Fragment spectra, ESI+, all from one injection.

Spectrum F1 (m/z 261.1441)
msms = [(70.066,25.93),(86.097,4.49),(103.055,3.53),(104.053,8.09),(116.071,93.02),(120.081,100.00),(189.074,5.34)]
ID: Ion formula C11H21N2O5+; adduct and structure open. Class: Carboxylic acids and derivatives. Estimated probability 0.98. Eluted at 7.7 min.
Peak formulas, by exact mass: 70.066 C4H8N+; 86.097 C5H12N+; 116.071 C5H10NO2+; 120.081 C8H10N+

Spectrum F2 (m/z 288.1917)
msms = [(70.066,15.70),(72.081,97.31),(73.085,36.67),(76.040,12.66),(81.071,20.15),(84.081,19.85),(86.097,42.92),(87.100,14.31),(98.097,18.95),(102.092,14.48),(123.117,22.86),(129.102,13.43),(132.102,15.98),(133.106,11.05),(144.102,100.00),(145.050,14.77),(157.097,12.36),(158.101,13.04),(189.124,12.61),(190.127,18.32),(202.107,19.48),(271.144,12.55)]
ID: C13H26N3O4+; most likely C13H25N3O4 as [M+H]+. No structure assigned. Estimated probability 0.92. Eluted at 7.8 min.
Peak formulas, by exact mass: 70.066 C4H8N+; 72.081 C4H10N+; 76.040 C2H6NO2+; 81.071 C6H9+; 84.081 C5H10N+; 86.097 C5H12N+; 98.097 C6H12N+; 102.092 C5H12NO+; 123.117 C9H15+; 129.102 C6H13N2O+; 132.102 C6H14NO2+; 144.102 C7H14NO2+; 145.050 C6H9O4+; 157.097 C7H13N2O2+; 189.124 C8H17N2O3+; 202.107 C9H16NO4+

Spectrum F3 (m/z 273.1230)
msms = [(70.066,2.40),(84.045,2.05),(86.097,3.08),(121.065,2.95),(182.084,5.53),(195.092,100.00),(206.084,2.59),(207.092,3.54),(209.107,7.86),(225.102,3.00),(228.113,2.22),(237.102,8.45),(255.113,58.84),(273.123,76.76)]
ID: C15H17N2O3+; most likely C15H16N2O3 as [M+H]+. No structure assigned. Class: Harmala alkaloids. Estimated probability 0.95. Eluted at 7.8 min.
Peak formulas, by exact mass: 195.092 C13H11N2+; 209.107 C14H13N2+; 237.102 C15H13N2O+; 255.113 C15H15N2O2+; 273.123 C15H17N2O3+ (precursor)
Ranked candidates for C15H16N2O3 [M+H]+: 0.37 4-(9H-Pyrido[3,4-b]indol-1-yl)-1,2,4-butanetriol, OCC(O)CC(O)c1nccc2c1[nH]c1ccccc12; 0.63 none of these

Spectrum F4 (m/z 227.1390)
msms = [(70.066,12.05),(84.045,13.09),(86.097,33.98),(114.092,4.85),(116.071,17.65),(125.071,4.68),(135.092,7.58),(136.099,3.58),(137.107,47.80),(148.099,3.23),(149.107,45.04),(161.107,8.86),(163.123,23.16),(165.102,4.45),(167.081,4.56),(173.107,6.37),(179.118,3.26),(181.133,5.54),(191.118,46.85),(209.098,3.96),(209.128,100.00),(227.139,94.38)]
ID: C11H19N2O3+; most likely C11H18N2O3 as [M+H]+. No structure assigned. Class: Diazines. Estimated probability 0.95. Eluted at 7.8 min.
Peak formulas, by exact mass: 70.066 C4H8N+; 84.045 C4H6NO+; 86.097 C5H12N+; 114.092 C6H12NO+; 116.071 C5H10NO2+; 125.071 C6H9N2O+; 135.092 C8H11N2+; 137.107 C8H13N2+; 149.107 C9H13N2+; 161.107 C10H13N2+; 163.123 C10H15N2+; 165.102 C9H13N2O+; 167.081 C8H11N2O2+; 173.107 C11H13N2+; 181.133 C10H17N2O+; 191.118 C11H15N2O+; 209.128 C11H17N2O2+; 227.139 C11H19N2O3+ (precursor)
Ranked candidates for C11H18N2O3 [M+H]+: 0.12 Cc1nc(C)c(CC(O)C(O)CO)nc1C (in silico); 0.88 none of these

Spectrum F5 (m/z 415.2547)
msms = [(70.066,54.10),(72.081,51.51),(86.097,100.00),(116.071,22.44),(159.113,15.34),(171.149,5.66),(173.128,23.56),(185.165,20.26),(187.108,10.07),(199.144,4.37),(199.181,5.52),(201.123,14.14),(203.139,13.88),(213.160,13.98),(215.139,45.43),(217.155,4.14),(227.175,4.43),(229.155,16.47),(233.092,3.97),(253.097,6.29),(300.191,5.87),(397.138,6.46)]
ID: C19H35N4O6+; most likely C19H34N4O6 as [M+H]+. No structure assigned. Estimated probability 0.98. Eluted at 7.9 min.
Peak formulas, by exact mass: 70.066 C4H8N+; 72.081 C4H10N+; 86.097 C5H12N+; 116.071 C5H10NO2+; 159.113 C7H15N2O2+; 171.149 C9H19N2O+; 173.128 C8H17N2O2+; 185.165 C10H21N2O+; 187.108 C8H15N2O3+; 199.144 C10H19N2O2+; 199.181 C11H23N2O+; 201.123 C9H17N2O3+; 203.139 C9H19N2O3+; 213.160 C11H21N2O2+; 215.139 C10H19N2O3+; 217.155 C10H21N2O3+; 227.175 C12H23N2O2+; 229.155 C11H21N2O3+

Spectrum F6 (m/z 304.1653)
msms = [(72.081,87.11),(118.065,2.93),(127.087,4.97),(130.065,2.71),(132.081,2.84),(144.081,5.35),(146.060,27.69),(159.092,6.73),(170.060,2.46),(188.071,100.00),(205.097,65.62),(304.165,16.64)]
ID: C16H21N3O3, seen as [M+H]+. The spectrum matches Val-trp, CC(C)C(N)C(=O)NC(Cc1c[nH]c2ccccc12)C(=O)O (MSI level 2). Compound class: Carboxylic acids and derivatives. Eluted at 7.9 min.
Peak formulas, by exact mass: 72.081 C4H10N+ valine immonium; 127.087 C6H11N2O+; 130.065 C9H8N+ indolylmethyl (quinolinium); 132.081 C9H10N+ from *Cc1c[nH]c2ccccc12; 144.081 C10H10N+; 146.060 C9H8NO+; 159.092 C10H11N2+ tryptophan immonium; 170.060 C11H8NO+; 188.071 C11H10NO2+ from *C(Cc1c[nH]c2ccccc12)C(=O)O; 205.097 C11H13N2O2+ from *NC(Cc1c[nH]c2ccccc12)C(=O)O; 304.165 C16H22N3O3+ (precursor)

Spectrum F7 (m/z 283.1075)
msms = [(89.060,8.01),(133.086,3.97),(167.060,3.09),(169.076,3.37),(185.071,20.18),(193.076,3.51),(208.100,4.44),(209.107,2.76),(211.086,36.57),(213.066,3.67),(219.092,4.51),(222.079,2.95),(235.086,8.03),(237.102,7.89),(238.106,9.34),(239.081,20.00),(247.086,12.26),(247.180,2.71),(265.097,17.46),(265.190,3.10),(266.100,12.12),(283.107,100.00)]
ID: C16H15N2O3+; most likely C16H14N2O3 as [M+H]+. No structure assigned. Class: Harmala alkaloids. Estimated probability 0.92. Eluted at 7.9 min.
Peak formulas, by exact mass: 167.060 C11H7N2+; 169.076 C11H9N2+; 185.071 C11H9N2O+; 193.076 C13H9N2+; 208.100 C14H12N2+•; 209.107 C14H13N2+; 211.086 C13H11N2O+; 213.066 C12H9N2O2+; 219.092 C15H11N2+; 235.086 C15H11N2O+; 237.102 C15H13N2O+; 239.081 C14H11N2O2+; 247.086 C16H11N2O+; 265.097 C16H13N2O2+; 283.107 C16H15N2O3+ (precursor)

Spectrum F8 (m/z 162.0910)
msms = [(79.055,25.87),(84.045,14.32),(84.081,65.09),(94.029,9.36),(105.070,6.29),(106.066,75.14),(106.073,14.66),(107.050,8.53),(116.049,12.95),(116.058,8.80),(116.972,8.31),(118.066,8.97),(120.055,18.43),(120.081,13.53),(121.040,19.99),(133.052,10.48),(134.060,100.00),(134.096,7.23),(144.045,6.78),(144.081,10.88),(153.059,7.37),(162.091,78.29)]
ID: Best ion formula, uncertain: C10H12NO+. Estimated probability 0.86. Eluted at 8.0 min.
Peak formulas, by exact mass: 79.055 C6H7+; 84.045 C4H6NO+; 94.029 C5H4NO+; 105.070 C8H9+; 106.066 C7H8N+; 107.050 C7H7O+; 116.049 C8H6N+; 118.066 C8H8N+; 120.081 C8H10N+; 133.052 C8H7NO+•; 134.060 C8H8NO+; 134.096 C9H12N+; 144.081 C10H10N+; 162.091 C10H12NO+ (precursor)

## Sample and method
Acquired on: Q Exactive
Run type: medium control
Medium: modified MYM agar
Extract: ethyl acetate
Study: Streptomyces scabiei 87.22 MYMm/YMSm/OBA positive and negative ionization mode
Repository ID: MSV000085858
